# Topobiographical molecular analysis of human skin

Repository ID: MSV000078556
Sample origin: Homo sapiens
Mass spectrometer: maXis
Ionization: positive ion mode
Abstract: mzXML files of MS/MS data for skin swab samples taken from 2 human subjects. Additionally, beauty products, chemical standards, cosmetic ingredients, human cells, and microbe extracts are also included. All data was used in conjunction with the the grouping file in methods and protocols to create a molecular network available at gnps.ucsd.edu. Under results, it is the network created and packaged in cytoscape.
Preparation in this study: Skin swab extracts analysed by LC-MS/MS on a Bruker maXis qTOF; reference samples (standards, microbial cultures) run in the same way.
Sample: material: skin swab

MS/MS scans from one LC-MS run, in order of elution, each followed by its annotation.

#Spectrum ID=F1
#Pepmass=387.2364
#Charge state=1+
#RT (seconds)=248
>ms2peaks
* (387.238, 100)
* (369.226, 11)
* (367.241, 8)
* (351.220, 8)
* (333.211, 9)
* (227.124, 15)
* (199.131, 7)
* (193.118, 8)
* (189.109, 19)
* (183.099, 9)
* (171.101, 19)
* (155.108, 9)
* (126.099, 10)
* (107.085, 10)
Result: The ion is C20H35O7+. Another ion of the same compound would help confirm this.
Annotated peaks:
  387.238 precursor
  369.226 C20H33O6+
  227.124 C12H19O4+
  199.131 C11H19O3+
  189.109 C9H17O4+
  183.099 C10H15O3+
  171.101 C9H15O3+
  155.108 C9H15O2+
  107.085 C8H11+

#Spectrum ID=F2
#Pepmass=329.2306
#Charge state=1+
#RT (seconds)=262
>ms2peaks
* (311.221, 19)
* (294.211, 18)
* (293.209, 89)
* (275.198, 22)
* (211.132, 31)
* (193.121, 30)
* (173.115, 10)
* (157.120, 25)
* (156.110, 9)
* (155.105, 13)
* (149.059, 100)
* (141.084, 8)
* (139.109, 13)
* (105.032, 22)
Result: The ion is C18H33O5+.
Annotated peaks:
  311.221 C18H31O4+
  293.209 C18H29O3+
  275.198 C18H27O2+
  211.132 C12H19O3+
  173.115 C9H17O3+
  157.120 C9H17O2+
  155.105 C9H15O2+
  149.059 C9H9O2+
  105.032 C7H5O+

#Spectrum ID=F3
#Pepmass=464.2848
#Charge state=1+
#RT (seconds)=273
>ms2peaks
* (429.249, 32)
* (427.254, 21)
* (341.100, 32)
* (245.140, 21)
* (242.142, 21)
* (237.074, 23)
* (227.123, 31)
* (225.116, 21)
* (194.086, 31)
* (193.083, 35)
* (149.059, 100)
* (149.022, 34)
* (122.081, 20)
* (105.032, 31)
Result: The ion is C22H42NO9+. Another ion of the same compound would help confirm this.
Annotated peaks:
  429.249 C22H37O8+
  237.074 C12H13O5+
  193.083 C11H13O3+
  149.059 C9H9O2+
  149.022 C8H5O3+
  105.032 C7H5O+

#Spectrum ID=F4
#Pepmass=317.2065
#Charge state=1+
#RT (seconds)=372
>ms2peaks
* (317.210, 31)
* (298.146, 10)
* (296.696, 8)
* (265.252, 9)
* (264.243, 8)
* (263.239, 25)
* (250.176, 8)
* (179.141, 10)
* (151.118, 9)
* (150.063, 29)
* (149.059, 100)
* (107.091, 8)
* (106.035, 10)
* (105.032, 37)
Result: The ion is C18H30NaO3+. Another ion of the same compound would help confirm this.
Annotated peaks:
  317.210 precursor
  149.059 C9H9O2+

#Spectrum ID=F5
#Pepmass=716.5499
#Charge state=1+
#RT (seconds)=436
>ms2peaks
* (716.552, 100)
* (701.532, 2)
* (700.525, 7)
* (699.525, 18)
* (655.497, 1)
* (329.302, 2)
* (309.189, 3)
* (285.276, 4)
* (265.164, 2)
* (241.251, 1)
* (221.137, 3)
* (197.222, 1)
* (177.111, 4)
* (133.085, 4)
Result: Ion C36H78NO12+, likely [M+NH4]+ of C36H74O12; structure open. Class: Organooxygen compounds.
Possible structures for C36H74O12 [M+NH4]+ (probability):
  CCCCCCCCCCCCCCOCCOCCOCCOCCOCCOCCOCCOCCOCCOCCOCCO (0.52)
  not listed (0.48)
Annotated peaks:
  716.552 precursor
  699.525 C36H75O12+
  655.497 C34H71O11+
  329.302 C20H41O3+
  309.189 C14H29O7+
  285.276 C18H37O2+
  265.164 C12H25O6+
  241.251 C16H33O+
  221.137 C10H21O5+
  177.111 C8H17O4+
  133.085 C6H13O3+
